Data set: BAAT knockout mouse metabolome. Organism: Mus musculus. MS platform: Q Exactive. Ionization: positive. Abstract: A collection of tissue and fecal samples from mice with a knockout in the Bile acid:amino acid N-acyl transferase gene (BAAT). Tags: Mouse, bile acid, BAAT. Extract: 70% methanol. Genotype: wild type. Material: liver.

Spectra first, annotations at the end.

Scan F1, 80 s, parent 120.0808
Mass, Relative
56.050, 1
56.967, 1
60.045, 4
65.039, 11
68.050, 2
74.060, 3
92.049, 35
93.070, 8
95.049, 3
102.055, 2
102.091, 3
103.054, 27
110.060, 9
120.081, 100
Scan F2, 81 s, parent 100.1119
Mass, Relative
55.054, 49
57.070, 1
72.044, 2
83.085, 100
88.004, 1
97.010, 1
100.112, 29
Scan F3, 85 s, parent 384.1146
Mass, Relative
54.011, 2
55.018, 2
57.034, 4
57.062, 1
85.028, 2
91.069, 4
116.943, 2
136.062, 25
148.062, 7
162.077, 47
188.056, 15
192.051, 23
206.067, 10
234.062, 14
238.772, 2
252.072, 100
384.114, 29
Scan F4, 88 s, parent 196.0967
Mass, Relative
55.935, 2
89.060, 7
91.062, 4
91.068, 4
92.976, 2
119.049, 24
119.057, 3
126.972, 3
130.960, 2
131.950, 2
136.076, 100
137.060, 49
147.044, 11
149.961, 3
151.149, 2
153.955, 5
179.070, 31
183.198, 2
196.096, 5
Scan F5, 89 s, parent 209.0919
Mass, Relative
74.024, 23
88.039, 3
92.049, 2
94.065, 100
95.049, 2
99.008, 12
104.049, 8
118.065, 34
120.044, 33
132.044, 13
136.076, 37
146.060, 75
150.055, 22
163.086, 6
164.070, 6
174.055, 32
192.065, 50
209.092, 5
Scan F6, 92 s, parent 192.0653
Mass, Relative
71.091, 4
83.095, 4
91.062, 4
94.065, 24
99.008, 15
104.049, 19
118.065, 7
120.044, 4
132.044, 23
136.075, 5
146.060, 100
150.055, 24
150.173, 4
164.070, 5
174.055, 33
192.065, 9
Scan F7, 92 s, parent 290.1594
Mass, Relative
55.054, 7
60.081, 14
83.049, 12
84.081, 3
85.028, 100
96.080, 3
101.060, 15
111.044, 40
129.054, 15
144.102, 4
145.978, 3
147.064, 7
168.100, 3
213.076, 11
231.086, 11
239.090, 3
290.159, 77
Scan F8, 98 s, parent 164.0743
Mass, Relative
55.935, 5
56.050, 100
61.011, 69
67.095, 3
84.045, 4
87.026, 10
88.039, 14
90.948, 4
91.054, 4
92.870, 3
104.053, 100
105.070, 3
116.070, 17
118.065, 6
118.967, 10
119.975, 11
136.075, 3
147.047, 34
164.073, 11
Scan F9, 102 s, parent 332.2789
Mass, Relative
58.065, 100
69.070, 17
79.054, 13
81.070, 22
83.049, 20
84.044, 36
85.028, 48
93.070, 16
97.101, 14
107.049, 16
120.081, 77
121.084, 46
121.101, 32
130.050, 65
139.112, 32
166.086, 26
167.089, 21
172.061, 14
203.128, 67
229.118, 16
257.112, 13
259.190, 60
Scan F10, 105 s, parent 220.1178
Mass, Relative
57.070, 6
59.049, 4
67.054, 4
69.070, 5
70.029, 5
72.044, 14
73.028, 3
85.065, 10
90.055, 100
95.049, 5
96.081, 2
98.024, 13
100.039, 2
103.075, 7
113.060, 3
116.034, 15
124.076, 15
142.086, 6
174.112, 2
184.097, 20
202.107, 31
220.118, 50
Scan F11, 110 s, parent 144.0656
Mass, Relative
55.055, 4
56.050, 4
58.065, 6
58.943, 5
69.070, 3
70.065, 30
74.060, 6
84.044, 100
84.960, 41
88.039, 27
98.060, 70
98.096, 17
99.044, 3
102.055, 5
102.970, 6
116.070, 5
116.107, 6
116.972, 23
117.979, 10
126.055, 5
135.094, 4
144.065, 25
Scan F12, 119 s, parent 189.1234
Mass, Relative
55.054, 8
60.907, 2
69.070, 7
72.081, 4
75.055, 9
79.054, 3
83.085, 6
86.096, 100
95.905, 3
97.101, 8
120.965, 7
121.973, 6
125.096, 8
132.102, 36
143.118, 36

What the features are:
F1 (120.0808): Composition C8H10N+; not identified further.
Fragment ions: m/z 56.050 C3H6N+ | m/z 65.039 C5H5+ | m/z 68.050 C4H6N+ | m/z 92.049 C6H6N+ | m/z 93.070 C7H9+ | m/z 103.054 C8H7+ | m/z 120.081 C8H10N+ precursor
F2 (100.1119): Composition C6H14N+; not identified further.
Fragment ions: m/z 55.054 C4H7+ | m/z 83.085 C6H11+ | m/z 100.112 C6H14N+ precursor
F3 (384.1146): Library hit: S-N6-succinyladenosine; C14H17N5O8; [M+H]+; O=C(O)CC(Nc1ncnc2c1ncn2C1OC(CO)C(O)C1O)C(=O)O.
Fragment ions: m/z 136.062 C5H6N5+ protonated adenine | m/z 148.062 C6H6N5+ | m/z 162.077 C7H8N5+ | m/z 188.056 C8H6N5O+ | m/z 192.051 C7H6N5O2+ | m/z 206.067 C8H8N5O2+ | m/z 234.062 C9H8N5O3+ | m/z 252.072 C9H10N5O4+ (piece *n1cnc2c(NC(CC(=O)O)C(=O)O)ncnc21) | m/z 384.114 C14H18N5O8+ precursor
F4 (196.0967): Neutral formula C10H13NO3 ([M+H]+); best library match Tyrosine methyl ester, SMILES COC(=O)C(N)Cc1ccc(O)cc1. Isomers are not excluded. (Organic acids and derivatives > Carboxylic acids and derivatives).
Fragment ions: m/z 119.049 C8H7O+ | m/z 136.076 C8H10NO+ tyrosine immonium | m/z 137.060 C8H9O2+ | m/z 147.044 C9H7O2+ | m/z 179.070 C10H11O3+ | m/z 196.096 C10H14NO3+ precursor
F5 (209.0919): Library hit: Kynurenine; C10H12N2O3; [M+H]+; C(=O)(CC(N)C(=O)O)c1ccccc1N. Compound class: Organic oxygen compounds > Organooxygen compounds.
Fragment ions: m/z 74.024 C2H4NO2+ | m/z 88.039 C3H6NO2+ | m/z 94.065 C6H8N+ (piece *c1ccccc1N) | m/z 99.008 C4H3O3+ | m/z 104.049 C7H6N+ | m/z 118.065 C8H8N+ | m/z 120.044 C7H6NO+ (piece *C(=O)c1ccccc1N) | m/z 132.044 C8H6NO+ | m/z 136.076 C8H10NO+ (piece *CC(=O)c1ccccc1N) | m/z 146.060 C9H8NO+ | m/z 150.055 C8H8NO2+ | m/z 163.086 C9H11N2O+ | m/z 164.070 C9H10NO2+ | m/z 174.055 C10H8NO2+ | m/z 192.065 C10H10NO3+ | m/z 209.092 C10H13N2O3+ precursor
F6 (192.0653): Composition C10H10NO3+; not identified further. Confidence 1.00. May be an in-source fragment of F5.
Fragment ions: m/z 94.065 C6H8N+ | m/z 99.008 C4H3O3+ | m/z 104.049 C7H6N+ | m/z 118.065 C8H8N+ | m/z 120.044 C7H6NO+ | m/z 132.044 C8H6NO+ | m/z 136.075 C8H10NO+ | m/z 146.060 C9H8NO+ | m/z 150.055 C8H8NO2+ | m/z 164.070 C9H10NO2+ | m/z 174.055 C10H8NO2+ | m/z 192.065 C10H10NO3+ precursor
F7 (290.1594): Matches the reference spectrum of CAR 6:1;O2: C13H23NO6, ion [M+H]+.
Fragment ions: m/z 55.054 C4H7+ | m/z 60.081 C3H10N+ | m/z 83.049 C5H7O+ | m/z 85.028 C4H5O2+ | m/z 101.060 C5H9O2+ | m/z 111.044 C6H7O2+ | m/z 129.054 C6H9O3+ | m/z 144.102 C7H14NO2+ | m/z 213.076 C10H13O5+ | m/z 231.086 C10H15O6+ | m/z 290.159 C13H24NO6+ precursor
F8 (164.0743): C6H13NO2S, seen as [M+H]+. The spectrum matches Methionine methyl ester, NC(CCSC)C(=O)OC (MSI level 2). Compound class: Organic acids and derivatives / Carboxylic acids and derivatives.
Fragment ions: m/z 56.050 C3H6N+ | m/z 61.011 C2H5S+ | m/z 84.045 C4H6NO+ | m/z 87.026 C4H7S+ | m/z 88.039 C3H6NO2+ | m/z 104.053 C4H10NS+ | m/z 116.070 C5H10NO2+ | m/z 147.047 C6H11O2S+ | m/z 164.073 C6H14NO2S+ precursor
F9 (332.2789): Composition C18H38NO4+; not identified further. Likely class: Fatty Acyls.
Fragment ions: m/z 69.070 C5H9+ | m/z 79.054 C6H7+ | m/z 81.070 C6H9+ | m/z 83.049 C5H7O+ | m/z 85.028 C4H5O2+ | m/z 93.070 C7H9+ | m/z 97.101 C7H13+ | m/z 107.049 C7H7O+ | m/z 121.101 C9H13+ | m/z 139.112 C9H15O+ | m/z 203.128 C10H19O4+ | m/z 259.190 C14H27O4+
F10 (220.1178): C9H17NO5, seen as [M+H]+. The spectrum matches pantothenic acid, CC(C)(CO)C(O)C(=O)NCCC(=O)O (MSI level 2). (Organic oxygen compounds / Organooxygen compounds).
Fragment ions: m/z 57.070 C4H9+ | m/z 59.049 C3H7O+ | m/z 67.054 C5H7+ | m/z 69.070 C5H9+ | m/z 70.029 C3H4NO+ | m/z 72.044 C3H6NO+ | m/z 73.028 C3H5O2+ | m/z 85.065 C5H9O+ | m/z 90.055 C3H8NO2+ | m/z 95.049 C6H7O+ | m/z 98.024 C4H4NO2+ | m/z 100.039 C4H6NO2+ | m/z 103.075 C5H11O2+ (piece *C(O)C(C)(C)CO) | m/z 113.060 C6H9O2+ | m/z 116.034 C4H6NO3+ (piece *C(=O)NCCC(=O)O) | m/z 124.076 C7H10NO+ | m/z 142.086 C7H12NO2+ | m/z 174.112 C8H16NO3+ | m/z 184.097 C9H14NO3+ | m/z 202.107 C9H16NO4+ | m/z 220.118 C9H18NO5+ precursor
F11 (144.0656): Composition C6H10NO3+; not identified further. Likely class: Carboxylic acids and derivatives. Confidence 0.99.
Fragment ions: m/z 58.065 C3H8N+ | m/z 70.065 C4H8N+ | m/z 74.060 C3H8NO+ | m/z 84.044 C4H6NO+ | m/z 88.039 C3H6NO2+ | m/z 98.060 C5H8NO+ | m/z 102.055 C4H8NO2+ | m/z 116.070 C5H10NO2+ | m/z 126.055 C6H8NO2+ | m/z 144.065 C6H10NO3+ precursor
F12 (189.1234): Likely formula C8H16N2O3 ([M+H]+, ion C8H17N2O3+). Likely class: Carboxylic acids and derivatives.
Fragment ions: m/z 55.054 C4H7+ | m/z 69.070 C5H9+ | m/z 75.055 C2H7N2O+ | m/z 83.085 C6H11+ | m/z 86.096 C5H12N+ | m/z 97.101 C7H13+ | m/z 132.102 C6H14NO2+ | m/z 143.118 C7H15N2O+
Possible structures for C8H16N2O3 [M+H]+ (probability): 15% Gly-Ile, CCC(C)C(NC(=O)CN)C(=O)O | 12% Gly-Leu, CC(C)CC(NC(=O)CN)C(=O)O | 73% something else
